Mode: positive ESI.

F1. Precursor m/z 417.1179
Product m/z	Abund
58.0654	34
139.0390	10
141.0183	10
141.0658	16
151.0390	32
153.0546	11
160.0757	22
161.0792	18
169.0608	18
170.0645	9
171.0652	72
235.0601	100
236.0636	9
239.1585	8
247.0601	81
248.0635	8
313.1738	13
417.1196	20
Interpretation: Ion C21H21O9+, likely [M+H]+ of C21H20O9; structure open. Confidence 0.96. It comes off at 4.1 min.
Fragment ions: 139.0390 = C7H7O3+ | 141.0183 = C6H5O4+ | 151.0390 = C8H7O3+ | 153.0546 = C8H9O3+ | 171.0652 = C8H11O4+ | 235.0601 = C12H11O5+ (C9H10O4 lost) | 247.0601 = C13H11O5+ (C8H10O4 lost) | 417.1196 = C21H21O9+ (precursor)

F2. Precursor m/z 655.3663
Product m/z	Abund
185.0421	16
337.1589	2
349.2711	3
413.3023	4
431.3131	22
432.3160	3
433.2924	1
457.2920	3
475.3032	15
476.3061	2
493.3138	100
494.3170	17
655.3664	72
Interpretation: Ion C32H56NaO12+, likely [M+Na]+ of C32H56O12; structure open. Class: Prenol lipids. Confidence 0.94. It comes off at 5.0 min.
Fragment ions: 185.0421 = C6H10NaO5+ | 413.3023 = C25H42NaO3+ | 431.3131 = C25H44NaO4+ | 475.3032 = C26H44NaO6+ (C6H12O6 lost) | 493.3138 = C26H46NaO7+ (C6H10O5 lost) | 655.3664 = C32H56NaO12+ (precursor)

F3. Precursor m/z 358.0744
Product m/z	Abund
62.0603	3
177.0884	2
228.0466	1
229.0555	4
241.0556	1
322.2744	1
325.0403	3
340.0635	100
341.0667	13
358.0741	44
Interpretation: Ion C12H17NNaO10+; neutral C12H17NO10, RDBE 5; structure open. It comes off at 5.2 min.
Fragment ions: 340.0635 = C12H15NNaO9+ (H2O lost) | 358.0741 = C12H17NNaO10+ (precursor)

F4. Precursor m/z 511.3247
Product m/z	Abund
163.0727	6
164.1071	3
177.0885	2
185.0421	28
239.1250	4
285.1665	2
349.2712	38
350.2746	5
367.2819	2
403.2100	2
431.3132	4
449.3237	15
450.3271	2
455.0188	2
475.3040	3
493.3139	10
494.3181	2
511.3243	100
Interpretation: Ion C26H48NaO8+, likely [M+Na]+ of C26H48O8; structure open. Confidence 0.93. It comes off at 4.7 min.
Fragment ions: 163.0727 = C8H12NaO2+ | 177.0885 = C9H14NaO2+ | 185.0421 = C6H10NaO5+ | 239.1250 = C11H20NaO4+ | 285.1665 = C13H26NaO5+ | 349.2712 = C20H38NaO3+ (C6H10O5 lost) | 367.2819 = C20H40NaO4+ (C6H8O4 lost) | 431.3132 = C25H44NaO4+ (CH4O4 lost) | 449.3237 = C25H46NaO5+ (CH2O3 lost) | 493.3139 = C26H46NaO7+ (H2O lost) | 511.3243 = C26H48NaO8+ (precursor)

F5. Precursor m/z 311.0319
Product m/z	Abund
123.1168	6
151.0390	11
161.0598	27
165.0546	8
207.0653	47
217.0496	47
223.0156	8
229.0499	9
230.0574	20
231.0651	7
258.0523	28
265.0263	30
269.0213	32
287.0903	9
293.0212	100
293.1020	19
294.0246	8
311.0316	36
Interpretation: Ion C14H12ClO6+, likely [M+H]+ of C14H11ClO6; structure open. Confidence 0.98. It comes off at 3.2 min.
Fragment ions: 151.0390 = C8H7O3+ (C6H5ClO3 lost) | 161.0598 = C10H9O2+ (C4H3ClO4 lost) | 165.0546 = C9H9O3+ (C5H3ClO3 lost) | 207.0653 = C11H11O4+ (C3HClO2 lost) | 217.0496 = C12H9O4+ (C2H3ClO2 lost) | 223.0156 = C11H8ClO3+ (C3H4O3 lost) | 229.0499 = C13H9O4+ (CH3ClO2 lost) | 230.0574 = C13H10O4+• | 231.0651 = C13H11O4+ (CHClO2 lost) | 258.0523 = C14H10O5+• | 265.0263 = C13H10ClO4+ (CH2O2 lost) | 269.0213 = C12H10ClO5+ (C2H2O lost) | 293.0212 = C14H10ClO5+ (H2O lost) | 311.0316 = C14H12ClO6+ (precursor)

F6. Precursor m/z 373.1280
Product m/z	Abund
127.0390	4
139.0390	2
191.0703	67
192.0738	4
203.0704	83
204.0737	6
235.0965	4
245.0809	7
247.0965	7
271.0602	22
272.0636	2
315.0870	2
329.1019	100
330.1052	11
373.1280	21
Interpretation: Best ion formula, uncertain: C20H21O7+. Confidence 0.66. It comes off at 4.1 min.
Fragment ions: 191.0703 = C11H11O3+ (C9H10O4 lost) | 203.0704 = C12H11O3+ (C8H10O4 lost) | 235.0965 = C13H15O4+ (C7H6O3 lost) | 245.0809 = C14H13O4+ (C6H8O3 lost) | 247.0965 = C14H15O4+ (C6H6O3 lost) | 271.0602 = C15H11O5+ (C5H10O2 lost) | 329.1019 = C18H17O6+ (C2H4O lost) | 373.1280 = C20H21O7+ (precursor)

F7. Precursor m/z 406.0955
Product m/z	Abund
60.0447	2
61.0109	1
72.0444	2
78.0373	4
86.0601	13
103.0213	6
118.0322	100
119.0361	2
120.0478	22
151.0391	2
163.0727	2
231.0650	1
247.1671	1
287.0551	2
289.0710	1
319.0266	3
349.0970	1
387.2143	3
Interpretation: Best ion formula, uncertain: C19H20NO7S+. Confidence 0.68. It comes off at 3.6 min.
Fragment ions: 78.0373 = C2H8NS+ | 86.0601 = C4H8NO+ | 103.0213 = C4H7OS+ | 118.0322 = C4H8NOS+ | 120.0478 = C4H10NOS+

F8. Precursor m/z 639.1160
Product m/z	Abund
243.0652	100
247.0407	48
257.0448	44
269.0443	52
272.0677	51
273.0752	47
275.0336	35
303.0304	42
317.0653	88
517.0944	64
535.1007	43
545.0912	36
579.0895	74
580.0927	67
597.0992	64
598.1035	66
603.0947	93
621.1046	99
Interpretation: Ion C25H31BrF3N2O9+; neutral C25H30BrF3N2O9, RDBE 10; structure open. It comes off at 4.8 min.
Fragment ions: 243.0652 = C14H11O4+ | 269.0443 = C15H9O5+ | 272.0677 = C16H9F3N+ | 273.0752 = C15H13O5+ | 517.0944 = C22H25BrF3N2O4+ (C3H6O5 lost) | 579.0895 = C23H28BrF2NO9+• | 580.0927 = C24H28BrF3O8+• | 598.1035 = C24H30BrF3O9+• | 603.0947 = C25H27BrF3N2O7+ (2 H2O lost) | 621.1046 = C25H29BrF3N2O8+ (H2O lost)

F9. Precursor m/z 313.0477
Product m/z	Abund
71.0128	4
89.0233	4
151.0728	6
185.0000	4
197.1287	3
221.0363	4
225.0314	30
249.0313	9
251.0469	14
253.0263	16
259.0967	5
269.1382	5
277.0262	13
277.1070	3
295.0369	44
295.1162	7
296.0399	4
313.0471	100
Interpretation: Ion C14H14ClO6+, likely [M+H]+ of C14H13ClO6; structure open. Confidence 0.97. It comes off at 3.6 min.
Fragment ions: 71.0128 = C3H3O2+ | 89.0233 = C3H5O3+ | 185.0000 = C8H6ClO3+ (C6H8O3 lost) | 221.0363 = C12H10ClO2+ (C2H4O4 lost) | 225.0314 = C11H10ClO3+ (C3H4O3 lost) | 249.0313 = C13H10ClO3+ (CH2O2 + H2O lost) | 251.0469 = C13H12ClO3+ (CH2O3 lost) | 253.0263 = C12H10ClO4+ (C2H4O2 lost) | 277.0262 = C14H10ClO4+ (2 H2O lost) | 295.0369 = C14H12ClO5+ (H2O lost) | 313.0471 = C14H14ClO6+ (precursor)

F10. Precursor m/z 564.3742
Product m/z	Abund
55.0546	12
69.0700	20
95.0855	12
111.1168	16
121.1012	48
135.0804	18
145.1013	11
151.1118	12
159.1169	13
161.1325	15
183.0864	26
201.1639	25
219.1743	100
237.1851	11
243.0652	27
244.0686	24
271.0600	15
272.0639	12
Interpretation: Ion C28H54NO10+, likely [M+NH4]+ of C28H50O10; structure open. Confidence 0.99. It comes off at 5.0 min.
Fragment ions: 55.0546 = C4H7+ | 69.0700 = C5H9+ | 95.0855 = C7H11+ | 111.1168 = C8H15+ | 121.1012 = C9H13+ | 135.0804 = C9H11O+ | 145.1013 = C11H13+ | 151.1118 = C10H15O+ | 159.1169 = C12H15+ | 161.1325 = C12H17+ | 183.0864 = C6H15O6+ | 201.1639 = C15H21+ | 219.1743 = C15H23O+ | 237.1851 = C15H25O2+ | 243.0652 = C14H11O4+

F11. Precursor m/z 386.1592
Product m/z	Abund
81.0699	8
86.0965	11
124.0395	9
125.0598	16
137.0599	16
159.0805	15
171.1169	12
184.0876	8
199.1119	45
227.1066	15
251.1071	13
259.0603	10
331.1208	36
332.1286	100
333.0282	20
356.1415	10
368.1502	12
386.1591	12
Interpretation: Best ion formula, uncertain: C21H24NO6+. Confidence 0.84. It comes off at 4.4 min.
Fragment ions: 81.0699 = C6H9+ | 86.0965 = C5H12N+ | 124.0395 = C6H6NO2+ | 125.0598 = C7H9O2+ | 137.0599 = C8H9O2+ | 159.0805 = C11H11O+ | 171.1169 = C13H15+ | 199.1119 = C14H15O+ (C7H9NO5 lost) | 227.1066 = C15H15O2+ (C6H9NO4 lost) | 251.1071 = C17H15O2+ (C4H9NO4 lost) | 259.0603 = C14H11O5+ (C7H13NO lost) | 331.1208 = C21H17NO3+• | 332.1286 = C21H18NO3+ (3 H2O lost) | 368.1502 = C21H22NO5+ (H2O lost) | 386.1591 = C21H24NO6+ (precursor)

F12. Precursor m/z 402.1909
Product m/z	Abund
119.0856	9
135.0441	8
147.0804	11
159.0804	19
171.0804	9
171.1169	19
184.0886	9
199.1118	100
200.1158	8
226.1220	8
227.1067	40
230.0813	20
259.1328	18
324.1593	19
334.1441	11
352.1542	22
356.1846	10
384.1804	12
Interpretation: Ion C22H28NO6+, likely [M+H]+ of C22H27NO6; structure open. Confidence 0.97. It comes off at 5.3 min.
Candidates for C22H27NO6 [M+H]+, with the chance of each: Lucilactaene, CC=C(C=C(C)C=CC=CC=C(C)C(=O)C1C(O)=NC2(O)CCOC12)C(=O)OC: 0.32 | CC=C(C=C(C)C=CC=CC=C(C)C(=O)C12OC1C(CCO)NC2=O)C(=O)OC: 0.15 | other: 0.53
Fragment ions: 119.0856 = C9H11+ | 135.0441 = C8H7O2+ | 147.0804 = C10H11O+ | 159.0804 = C11H11O+ | 171.0804 = C12H11O+ | 171.1169 = C13H15+ | 199.1118 = C14H15O+ | 226.1220 = C15H16NO+ (C7H12O5 lost) | 227.1067 = C15H15O2+ (C7H13NO4 lost) | 230.0813 = C13H12NO3+ (C9H16O3 lost) | 259.1328 = C16H19O3+ (C6H9NO3 lost) | 324.1593 = C20H22NO3+ (C2H6O3 lost) | 334.1441 = C21H20NO3+ (CH8O3 lost) | 352.1542 = C21H22NO4+ (CH6O2 lost) | 356.1846 = C21H26NO4+ (CH2O2 lost) | 384.1804 = C22H26NO5+ (H2O lost)

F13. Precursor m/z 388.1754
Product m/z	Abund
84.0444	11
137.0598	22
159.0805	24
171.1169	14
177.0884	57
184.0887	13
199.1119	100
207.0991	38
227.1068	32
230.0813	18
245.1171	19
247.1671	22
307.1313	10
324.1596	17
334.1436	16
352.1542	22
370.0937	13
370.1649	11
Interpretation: Ion C21H26NO6+, likely [M+H]+ of C21H25NO6; structure open. Confidence 0.95. It comes off at 4.6 min.
Candidates for C21H25NO6 [M+H]+, with the chance of each: CC=C(C=C(C)C=CC=CC=C(C)C(=O)C1C(=O)NC2(O)CCOC12)C(=O)O: 0.19 | CC=C(C=C(C)C=CC=CC=C(C)C(=O)C12OC1C(C)(O)NC2=O)C(=O)OC (in silico): 0.04 | other: 0.77
Fragment ions: 84.0444 = C4H6NO+ | 137.0598 = C8H9O2+ | 159.0805 = C11H11O+ | 171.1169 = C13H15+ | 184.0887 = C13H12O+• | 199.1119 = C14H15O+ (C7H11NO5 lost) | 227.1068 = C15H15O2+ (C6H11NO4 lost) | 230.0813 = C13H12NO3+ (C8H14O3 lost) | 245.1171 = C15H17O3+ (C6H9NO3 lost) | 324.1596 = C20H22NO3+ (CH2O2 + H2O lost) | 334.1436 = C21H20NO3+ (3 H2O lost) | 352.1542 = C21H22NO4+ (2 H2O lost) | 370.1649 = C21H24NO5+ (H2O lost)

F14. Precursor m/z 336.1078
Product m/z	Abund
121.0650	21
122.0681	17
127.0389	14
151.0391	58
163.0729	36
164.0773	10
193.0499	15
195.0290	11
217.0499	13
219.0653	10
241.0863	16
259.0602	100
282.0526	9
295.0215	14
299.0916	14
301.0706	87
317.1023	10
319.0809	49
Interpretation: Composition C16H18NO7+; not identified further. Confidence 1.00. It comes off at 3.3 min.
Fragment ions: 121.0650 = C8H9O+ | 127.0389 = C6H7O3+ | 151.0391 = C8H7O3+ (C8H11NO4 lost) | 193.0499 = C10H9O4+ (C6H9NO3 lost) | 195.0290 = C9H7O5+ (C7H11NO2 lost) | 217.0499 = C12H9O4+ (C4H9NO3 lost) | 219.0653 = C12H11O4+ (C4H7NO3 lost) | 241.0863 = C15H13O3+ (CH5NO4 lost) | 259.0602 = C14H11O5+ (C2H7NO2 lost) | 301.0706 = C16H13O6+ (H2O + NH3 lost) | 319.0809 = C16H15O7+ (NH3 lost)

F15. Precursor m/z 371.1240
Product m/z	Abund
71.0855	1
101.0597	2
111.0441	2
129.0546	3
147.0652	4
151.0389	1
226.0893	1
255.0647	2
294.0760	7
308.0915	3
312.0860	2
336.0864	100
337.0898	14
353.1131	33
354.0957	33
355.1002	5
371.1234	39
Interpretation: Composition C19H19N2O6+; not identified further. Confidence 0.97. It comes off at 4.4 min.
Fragment ions: 147.0652 = C6H11O4+ | 294.0760 = C17H12NO4+ (C2H7NO2 lost) | 336.0864 = C19H14NO5+ (H2O + NH3 lost) | 353.1131 = C19H17N2O5+ (H2O lost) | 371.1234 = C19H19N2O6+ (precursor)

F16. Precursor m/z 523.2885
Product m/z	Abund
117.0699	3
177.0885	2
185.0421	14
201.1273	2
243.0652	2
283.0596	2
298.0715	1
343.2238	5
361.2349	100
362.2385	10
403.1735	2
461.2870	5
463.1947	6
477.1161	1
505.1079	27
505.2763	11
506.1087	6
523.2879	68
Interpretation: Ion C26H44NaO9+, likely [M+Na]+ of C26H44O9; structure open. Confidence 0.96. It comes off at 5.0 min.
Candidates for C26H44O9 [M+Na]+, with the chance of each: CC(O)(CC(=O)O)CC(=O)OCC1=CC(O)C2(C)CCC(C(C)(C)O)C2CCC(C)(O)C(O)CC1 (in silico): 0.11 | other: 0.89
Fragment ions: 185.0421 = C6H10NaO5+ | 343.2238 = C20H32NaO3+ (C6H12O6 lost) | 361.2349 = C20H34NaO4+ (C6H10O5 lost) | 461.2870 = C25H42NaO6+ (CH2O3 lost) | 505.2763 = C26H42NaO8+ (H2O lost) | 523.2879 = C26H44NaO9+ (precursor)

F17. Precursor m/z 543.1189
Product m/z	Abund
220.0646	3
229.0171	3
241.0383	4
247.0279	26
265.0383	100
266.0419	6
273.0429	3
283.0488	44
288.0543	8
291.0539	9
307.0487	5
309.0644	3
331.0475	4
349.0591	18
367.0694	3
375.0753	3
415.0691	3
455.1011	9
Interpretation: Not annotated. It comes off at 2.8 min.

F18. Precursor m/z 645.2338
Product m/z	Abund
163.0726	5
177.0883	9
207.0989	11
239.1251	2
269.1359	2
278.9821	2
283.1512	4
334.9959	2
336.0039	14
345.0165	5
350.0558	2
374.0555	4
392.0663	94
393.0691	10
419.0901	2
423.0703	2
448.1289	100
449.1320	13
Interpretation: No confident match or formula. It comes off at 5.3 min.

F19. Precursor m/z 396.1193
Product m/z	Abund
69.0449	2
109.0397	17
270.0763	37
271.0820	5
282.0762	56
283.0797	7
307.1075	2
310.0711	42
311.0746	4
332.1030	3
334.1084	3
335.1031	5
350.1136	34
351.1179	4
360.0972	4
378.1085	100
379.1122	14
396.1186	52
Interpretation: Ion C20H18N3O6+, likely [M+H]+ of C20H17N3O6; structure open. Confidence 0.72. It comes off at 3.7 min.
Fragment ions: 109.0397 = C5H5N2O+ | 270.0763 = C15H12NO4+ (C5H6N2O2 lost) | 282.0762 = C16H12NO4+ (C4H6N2O2 lost) | 310.0711 = C17H12NO5+ (C3H6N2O lost) | 335.1031 = C19H15N2O4+ (CH3NO2 lost) | 350.1136 = C19H16N3O4+ (CH2O2 lost) | 378.1085 = C20H16N3O5+ (H2O lost) | 396.1186 = C20H18N3O6+ (precursor)

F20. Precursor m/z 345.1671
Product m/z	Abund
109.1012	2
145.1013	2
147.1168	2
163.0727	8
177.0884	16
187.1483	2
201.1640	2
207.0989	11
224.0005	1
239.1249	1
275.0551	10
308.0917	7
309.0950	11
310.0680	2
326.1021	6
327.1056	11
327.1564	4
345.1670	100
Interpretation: Composition C18H26NaO5+; not identified further. Confidence 0.97. It comes off at 4.6 min.
Candidates for C18H26O5 [M+Na]+, with the chance of each: Zeranol, CC1CCCC(O)CCCCCc2cc(O)cc(O)c2C(=O)O1: 0.10 | other: 0.90
Fragment ions: 109.1012 = C8H13+ | 145.1013 = C11H13+ | 147.1168 = C11H15+ (C7H11NaO5 lost) | 163.0727 = C8H12NaO2+ (C10H14O3 lost) | 177.0884 = C9H14NaO2+ (C9H12O3 lost) | 187.1483 = C14H19+ (C4H7NaO5 lost) | 201.1640 = C15H21+ (C3H5NaO5 lost) | 207.0989 = C10H16NaO3+ (C8H10O2 lost) | 239.1249 = C11H20NaO4+ (C7H6O lost) | 327.1564 = C18H24NaO4+ (H2O lost) | 345.1670 = C18H26NaO5+ (precursor)

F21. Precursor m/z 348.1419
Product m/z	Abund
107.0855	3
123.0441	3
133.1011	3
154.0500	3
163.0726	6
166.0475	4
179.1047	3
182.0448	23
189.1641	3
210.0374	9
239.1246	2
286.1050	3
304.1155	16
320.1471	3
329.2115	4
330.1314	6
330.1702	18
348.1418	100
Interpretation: Ion C16H23NNaO6+, likely [M+Na]+ of C16H23NO6; structure open. Confidence 0.96. It comes off at 3.9 min.
Fragment ions: 107.0855 = C8H11+ | 123.0441 = C7H7O2+ | 133.1011 = C10H13+ | 154.0500 = C7H8NO3+ (C9H15NaO3 lost) | 163.0726 = C8H12NaO2+ (C8H11NO4 lost) | 166.0475 = C6H9NNaO3+ (C10H14O3 lost) | 179.1047 = C9H16NaO2+ (C7H7NO4 lost) | 182.0448 = C8H8NO4+ (C8H15NaO2 lost) | 189.1641 = C14H21+ (C2H2NNaO6 lost) | 210.0374 = C7H9NNaO5+ (C9H14O lost) | 239.1246 = C11H20NaO4+ (C5H3NO2 lost) | 286.1050 = C14H17NNaO4+ (C2H6O2 lost) | 304.1155 = C14H19NNaO5+ (C2H4O lost) | 320.1471 = C15H23NNaO5+ (CO lost) | 330.1314 = C16H21NNaO5+ (H2O lost) | 348.1418 = C16H23NNaO6+ (precursor)

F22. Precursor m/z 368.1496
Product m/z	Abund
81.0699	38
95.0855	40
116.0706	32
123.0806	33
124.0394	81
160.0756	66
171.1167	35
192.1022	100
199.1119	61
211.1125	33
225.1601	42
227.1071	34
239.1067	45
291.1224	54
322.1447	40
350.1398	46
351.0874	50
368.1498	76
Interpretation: Best ion formula, uncertain: C21H22NO5+. Confidence 0.83. It comes off at 4.4 min.
Fragment ions: 81.0699 = C6H9+ | 95.0855 = C7H11+ | 116.0706 = C5H10NO2+ | 123.0806 = C8H11O+ | 124.0394 = C6H6NO2+ | 160.0756 = C10H10NO+ | 171.1167 = C13H15+ (C8H7NO5 lost) | 192.1022 = C11H14NO2+ (C10H8O3 lost) | 199.1119 = C14H15O+ (C7H7NO4 lost) | 211.1125 = C15H15O+ (C6H7NO4 lost) | 227.1071 = C15H15O2+ (C6H7NO3 lost) | 239.1067 = C16H15O2+ (C5H7NO3 lost) | 291.1224 = C16H19O5+ (C5H3N lost) | 322.1447 = C20H20NO3+ (CH2O2 lost) | 350.1398 = C21H20NO4+ (H2O lost) | 368.1498 = C21H22NO5+ (precursor)

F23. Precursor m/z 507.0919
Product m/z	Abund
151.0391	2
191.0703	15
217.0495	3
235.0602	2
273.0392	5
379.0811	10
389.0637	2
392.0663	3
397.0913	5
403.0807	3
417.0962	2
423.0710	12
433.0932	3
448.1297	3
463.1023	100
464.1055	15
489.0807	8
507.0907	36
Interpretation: Best ion formula, uncertain: C26H19O11+. Confidence 0.68. It comes off at 4.2 min.
Fragment ions: 191.0703 = C11H11O3+ | 273.0392 = C14H9O6+ | 379.0811 = C21H15O7+ (C5H4O4 lost) | 423.0710 = C22H15O9+ (C4H4O2 lost) | 463.1023 = C25H19O9+ (CO2 lost) | 489.0807 = C26H17O10+ (H2O lost) | 507.0907 = C26H19O11+ (precursor)

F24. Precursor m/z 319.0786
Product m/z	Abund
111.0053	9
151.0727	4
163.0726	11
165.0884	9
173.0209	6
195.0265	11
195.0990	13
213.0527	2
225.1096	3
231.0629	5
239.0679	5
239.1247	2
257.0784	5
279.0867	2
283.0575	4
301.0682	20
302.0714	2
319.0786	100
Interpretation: Ion C14H16NaO7+, likely [M+Na]+ of C14H16O7; structure open. Confidence 0.95. It comes off at 2.8 min.
Fragment ions: 111.0053 = C3H4NaO3+ | 151.0727 = C7H12NaO2+ (C7H4O5 lost) | 163.0726 = C8H12NaO2+ (C6H4O5 lost) | 173.0209 = C8H6NaO3+ (C6H10O4 lost) | 195.0265 = C7H8NaO5+ (C7H8O2 lost) | 213.0527 = C11H10NaO3+ (C3H6O4 lost) | 231.0629 = C11H12NaO4+ (C3H4O3 lost) | 239.0679 = C13H12NaO3+ (CH4O4 lost) | 257.0784 = C13H14NaO4+ (CH2O3 lost) | 279.0867 = C14H15O6+ (HNaO lost) | 301.0682 = C14H14NaO6+ (H2O lost) | 319.0786 = C14H16NaO7+ (precursor)

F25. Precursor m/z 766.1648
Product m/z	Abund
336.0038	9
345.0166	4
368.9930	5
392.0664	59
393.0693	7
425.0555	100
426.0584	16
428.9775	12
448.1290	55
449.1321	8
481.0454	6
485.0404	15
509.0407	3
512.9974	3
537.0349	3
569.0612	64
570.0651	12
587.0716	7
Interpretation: Unknown. It comes off at 4.7 min.

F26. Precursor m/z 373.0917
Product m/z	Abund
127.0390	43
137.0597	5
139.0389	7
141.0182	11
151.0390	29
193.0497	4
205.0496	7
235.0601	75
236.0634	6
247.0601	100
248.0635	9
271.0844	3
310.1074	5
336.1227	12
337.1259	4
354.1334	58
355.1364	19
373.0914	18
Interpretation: Ion C19H17O8+, likely [M+H]+ of C19H16O8; structure open. Confidence 0.98. It comes off at 4.5 min.
Fragment ions: 127.0390 = C6H7O3+ | 137.0597 = C8H9O2+ | 139.0389 = C7H7O3+ | 141.0182 = C6H5O4+ | 151.0390 = C8H7O3+ | 193.0497 = C10H9O4+ (C9H8O4 lost) | 205.0496 = C11H9O4+ (C8H8O4 lost) | 235.0601 = C12H11O5+ (C7H6O3 lost) | 247.0601 = C13H11O5+ (C6H6O3 lost) | 373.0914 = C19H17O8+ (precursor)

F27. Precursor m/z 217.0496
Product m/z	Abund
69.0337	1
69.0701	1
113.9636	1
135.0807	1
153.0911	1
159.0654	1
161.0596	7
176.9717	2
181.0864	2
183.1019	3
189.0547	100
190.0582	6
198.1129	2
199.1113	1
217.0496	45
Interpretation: Composition C12H9O4+; not identified further. Confidence 1.00. It comes off at 2.6 min.
Candidates for C12H10O5 [M+H-H2O]+, with the chance of each: Cc1c(CC(=O)O)c(=O)oc2cc(O)ccc12: 0.10 | other: 0.90
Fragment ions: 161.0596 = C10H9O2+ (C2O2 lost) | 189.0547 = C11H9O3+ (CO lost) | 217.0496 = C12H9O4+ (precursor)

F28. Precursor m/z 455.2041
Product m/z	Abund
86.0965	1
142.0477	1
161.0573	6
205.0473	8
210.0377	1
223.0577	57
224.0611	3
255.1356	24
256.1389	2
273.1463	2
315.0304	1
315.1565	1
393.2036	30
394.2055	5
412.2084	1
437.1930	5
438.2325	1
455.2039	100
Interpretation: Ion C24H32NaO7+, likely [M+Na]+ of C24H32O7; structure open. Confidence 0.96. It comes off at 5.4 min.
Fragment ions: 161.0573 = C8H10NaO2+ | 205.0473 = C9H10NaO4+ | 223.0577 = C9H12NaO5+ | 255.1356 = C15H20NaO2+ | 393.2036 = C23H30NaO4+ (CH2O3 lost) | 437.1930 = C24H30NaO6+ (H2O lost) | 455.2039 = C24H32NaO7+ (precursor)

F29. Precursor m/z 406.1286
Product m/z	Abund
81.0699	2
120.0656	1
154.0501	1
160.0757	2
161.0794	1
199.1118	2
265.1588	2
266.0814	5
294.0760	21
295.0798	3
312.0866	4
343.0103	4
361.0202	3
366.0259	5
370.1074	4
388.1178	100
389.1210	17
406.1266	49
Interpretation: Best formula C23H19NO6 as [M+H]+; not identified further. It comes off at 5.4 min.
Fragment ions: 266.0814 = C16H12NO3+ (C7H8O3 lost) | 294.0760 = C17H12NO4+ (C6H8O2 lost) | 370.1074 = C23H16NO4+ (2 H2O lost) | 388.1178 = C23H18NO5+ (H2O lost) | 406.1266 = C23H20NO6+ (precursor)

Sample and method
Source: Alternaria
MS platform: Q Exactive
Run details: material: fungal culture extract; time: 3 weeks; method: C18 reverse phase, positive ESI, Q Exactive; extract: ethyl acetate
Data set: Chemical and Genetic Fungal Diversity
